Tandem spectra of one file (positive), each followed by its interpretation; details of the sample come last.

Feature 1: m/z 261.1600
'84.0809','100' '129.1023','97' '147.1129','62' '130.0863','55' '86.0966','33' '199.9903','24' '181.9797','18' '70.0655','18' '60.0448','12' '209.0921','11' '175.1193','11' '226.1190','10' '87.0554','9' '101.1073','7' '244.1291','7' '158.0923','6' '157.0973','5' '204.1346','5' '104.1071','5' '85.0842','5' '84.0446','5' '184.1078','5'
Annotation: Level 4: C12H21FN2O3 | [M+H]+. RT = 0.2 min.
Peaks: 60.0448 = C2H6NO+ | 70.0655 = C4H8N+ | 84.0446 = C4H6NO+ | 84.0809 = C5H10N+ | 86.0966 = C5H12N+ | 87.0554 = C3H7N2O+ | 101.1073 = C5H13N2+ | 104.1071 = C5H14NO+ | 129.1023 = C6H13N2O+ | 130.0863 = C6H12NO2+ | 147.1129 = C6H15N2O2+ | 157.0973 = C7H13N2O2+

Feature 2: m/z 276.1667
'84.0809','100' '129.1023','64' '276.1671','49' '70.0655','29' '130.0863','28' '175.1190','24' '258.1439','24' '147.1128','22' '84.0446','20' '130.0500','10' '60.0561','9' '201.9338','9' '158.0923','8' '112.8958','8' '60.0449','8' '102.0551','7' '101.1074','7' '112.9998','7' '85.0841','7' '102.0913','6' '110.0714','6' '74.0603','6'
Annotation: C10H22N5O4+; most likely C10H21N5O4 as [M+H]+. No structure assigned. Estimated probability 0.96. RT = 0.2 min.
Candidates for C10H21N5O4 [M+H]+, with the chance of each: CC(O)C(N)C(=O)NC(CCCN=C(N)N)C(=O)O (0.41) | Arginylthreonine, CC(O)C(NC(=O)C(N)CCCNC(=N)N)C(=O)O (0.14) | not listed (0.45)
Peaks: 60.0449 = C2H6NO+ | 70.0655 = C4H8N+ | 74.0603 = C3H8NO+ | 84.0446 = C4H6NO+ | 84.0809 = C5H10N+ | 101.1074 = C5H13N2+ | 102.0551 = C4H8NO2+ | 102.0913 = C5H12NO+ | 110.0714 = C5H8N3+ | 129.1023 = C6H13N2O+ | 130.0500 = C5H8NO3+ | 130.0863 = C6H12NO2+ | 147.1128 = C6H15N2O2+ | 158.0923 = C6H12N3O2+ | 175.1190 = C6H15N4O2+ | 276.1671 = C10H22N5O4+ precursor

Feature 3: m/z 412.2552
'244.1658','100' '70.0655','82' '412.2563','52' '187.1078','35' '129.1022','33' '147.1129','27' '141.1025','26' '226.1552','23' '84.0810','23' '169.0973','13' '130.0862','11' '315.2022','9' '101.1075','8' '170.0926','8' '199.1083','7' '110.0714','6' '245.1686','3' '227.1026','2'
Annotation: Level 3: related to the [M+H]+ ion of prolylprolyllysine, NCCCCC(NC(=O)C1CCCN1C(=O)C1CCCN1)C(=O)O, with +C3H5NO (+71.0371 Da). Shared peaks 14, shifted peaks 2. Likely C19H33N5O5, observed as [M+H]+. Treat the relationship as a lead only. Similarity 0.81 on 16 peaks. RT = 0.3 min.
Peaks: 70.0655 = C4H8N+ | 84.0810 = C5H10N+ | 101.1075 = C5H13N2+ | 110.0714 = C5H8N3+ | 129.1022 = C6H13N2O+ | 130.0862 = C6H12NO2+ | 141.1025 = C7H13N2O+ | 147.1129 = C6H15N2O2+ | 169.0973 = C8H13N2O2+ | 187.1078 = C8H15N2O3+ | 226.1552 = C11H20N3O2+ | 244.1658 = C11H22N3O3+ | 315.2022 = C14H27N4O4+ (C5H7NO lost) | 412.2563 = C19H34N5O5+ precursor

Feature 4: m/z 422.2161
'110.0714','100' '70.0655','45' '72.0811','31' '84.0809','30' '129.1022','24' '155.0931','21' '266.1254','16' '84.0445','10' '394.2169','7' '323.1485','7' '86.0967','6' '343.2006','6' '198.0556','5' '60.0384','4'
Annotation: The ion is C18H33KN5O4+. This ion alone may not settle the call. Estimated probability 0.90. RT = 0.6 min.
Peaks: 70.0655 = C4H8N+ | 72.0811 = C4H10N+ | 84.0445 = C4H6NO+ | 84.0809 = C5H10N+ | 86.0967 = C5H12N+ | 110.0714 = C5H8N3+ | 129.1022 = C6H13N2O+ | 155.0931 = C6H11N4O+ | 198.0556 = C12H8NO2+ | 266.1254 = C11H16N5O3+ | 323.1485 = C13H24KN4O3+ (C5H9NO lost)

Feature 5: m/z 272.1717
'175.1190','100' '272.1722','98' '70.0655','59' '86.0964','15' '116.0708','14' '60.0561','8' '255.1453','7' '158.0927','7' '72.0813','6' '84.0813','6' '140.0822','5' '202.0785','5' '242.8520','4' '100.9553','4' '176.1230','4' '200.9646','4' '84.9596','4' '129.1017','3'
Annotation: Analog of 2-(2-amino-5-carbamimidamidopentanamido)-3-methylpentanoic acid (CCC(C)C(NC(=O)C(N)CCCN=C(N)N)C(=O)O); mass difference -16.0313, -CH4. (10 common, 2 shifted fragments) Ion C11H22N5O3+, neutral C11H21N5O3. Treat the relationship as a lead only. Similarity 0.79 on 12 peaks. RT = 0.8 min.
Peaks: 70.0655 = C4H8N+ | 72.0813 = C4H10N+ | 84.0813 = C5H10N+ | 86.0964 = C5H12N+ | 116.0708 = C5H10NO2+ | 129.1017 = C6H13N2O+ | 140.0822 = C6H10N3O+ | 158.0927 = C6H12N3O2+ | 175.1190 = C6H15N4O2+ (C5H7NO lost) | 255.1453 = C11H19N4O3+ (NH3 lost) | 272.1722 = C11H22N5O3+ precursor

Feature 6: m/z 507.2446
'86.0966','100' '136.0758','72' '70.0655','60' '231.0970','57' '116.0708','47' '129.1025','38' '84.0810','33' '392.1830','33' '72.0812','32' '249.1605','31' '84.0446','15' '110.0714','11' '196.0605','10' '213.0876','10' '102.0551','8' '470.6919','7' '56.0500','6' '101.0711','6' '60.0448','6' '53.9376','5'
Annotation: C24H35N4O8+; most likely C24H34N4O8 as [M+H]+. No structure assigned. Estimated probability 1.00. RT = 2.2 min.
Peaks: 56.0500 = C3H6N+ | 60.0448 = C2H6NO+ | 70.0655 = C4H8N+ | 72.0812 = C4H10N+ | 84.0446 = C4H6NO+ | 84.0810 = C5H10N+ | 86.0966 = C5H12N+ | 101.0711 = C4H9N2O+ | 102.0551 = C4H8NO2+ | 110.0714 = C5H8N3+ | 116.0708 = C5H10NO2+ | 129.1025 = C6H13N2O+ | 136.0758 = C8H10NO+ | 196.0605 = C9H10NO4+ | 213.0876 = C9H13N2O4+ | 231.0970 = C9H15N2O5+ | 249.1605 = C14H21N2O2+ | 392.1830 = C19H26N3O6+

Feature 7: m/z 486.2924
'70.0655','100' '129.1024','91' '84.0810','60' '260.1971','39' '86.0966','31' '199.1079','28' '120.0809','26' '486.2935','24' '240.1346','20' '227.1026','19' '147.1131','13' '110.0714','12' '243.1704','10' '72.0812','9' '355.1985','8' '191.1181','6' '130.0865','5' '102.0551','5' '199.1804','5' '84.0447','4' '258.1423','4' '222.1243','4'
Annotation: C22H40N5O7+; most likely C22H39N5O7 as [M+H]+. No structure assigned. Estimated probability 0.98. RT = 2.6 min.
Candidates for C22H39N5O7 [M+H]+, with the chance of each: CCC(C)C(NC(=O)C(CCCCN)NC(=O)C(CCC(=O)O)NC(=O)C1CCCN1)C(=O)O (in silico) (0.07) | CC(C)CC(NC(=O)C(CCCCN)NC(=O)C(CCC(=O)O)NC(=O)C1CCCN1)C(=O)O (in silico) (0.05) | not listed (0.88)
Peaks: 70.0655 = C4H8N+ | 72.0812 = C4H10N+ | 84.0447 = C4H6NO+ | 84.0810 = C5H10N+ | 86.0966 = C5H12N+ | 102.0551 = C4H8NO2+ | 110.0714 = C5H8N3+ | 120.0809 = C8H10N+ | 129.1024 = C6H13N2O+ | 130.0865 = C6H12NO2+ | 147.1131 = C6H15N2O2+ | 191.1181 = C11H15N2O+ | 199.1079 = C9H15N2O3+ | 199.1804 = C11H23N2O+ | 227.1026 = C10H15N2O4+ | 240.1346 = C11H18N3O3+ | 243.1704 = C12H23N2O3+ | 260.1971 = C12H26N3O3+ | 355.1985 = C16H27N4O5+ | 486.2935 = C22H40N5O7+ precursor

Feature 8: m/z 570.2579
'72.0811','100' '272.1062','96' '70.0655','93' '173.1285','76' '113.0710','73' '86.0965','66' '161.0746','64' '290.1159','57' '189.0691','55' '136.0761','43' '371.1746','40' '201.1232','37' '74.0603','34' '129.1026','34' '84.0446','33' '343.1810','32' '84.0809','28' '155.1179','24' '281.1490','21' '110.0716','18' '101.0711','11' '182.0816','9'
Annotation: C25H40N5O8S+; most likely C25H39N5O8S as [M+H]+. No structure assigned. Likely class: Carboxylic acids and derivatives. Estimated probability 0.98. RT = 2.6 min.
Candidates for C25H39N5O8S [M+H]+, with the chance of each: CSCCC(NC(=O)CN)C(=O)NC(C(=O)NC(C(=O)NC(Cc1ccc(O)cc1)C(=O)O)C(C)C)C(C)O (in silico) (0.19) | not listed (0.81)
Peaks: 70.0655 = C4H8N+ | 72.0811 = C4H10N+ | 74.0603 = C3H8NO+ | 84.0446 = C4H6NO+ | 84.0809 = C5H10N+ | 86.0965 = C5H12N+ | 101.0711 = C4H9N2O+ | 110.0716 = C5H8N3+ | 113.0710 = C5H9N2O+ | 129.1026 = C6H13N2O+ | 136.0761 = C8H10NO+ | 155.1179 = C8H15N2O+ | 161.0746 = C6H13N2OS+ | 173.1285 = C8H17N2O2+ | 182.0816 = C9H12NO3+ | 201.1232 = C9H17N2O3+ | 281.1490 = C14H21N2O4+

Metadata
Species: Mus musculus
MS platform: Q Exactive
Study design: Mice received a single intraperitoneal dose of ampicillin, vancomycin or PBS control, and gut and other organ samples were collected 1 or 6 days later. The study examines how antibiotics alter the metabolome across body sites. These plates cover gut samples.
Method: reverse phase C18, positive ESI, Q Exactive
Extract: methanol-water (1:1)
Project: ABX 3D Mouse Plates 1-16
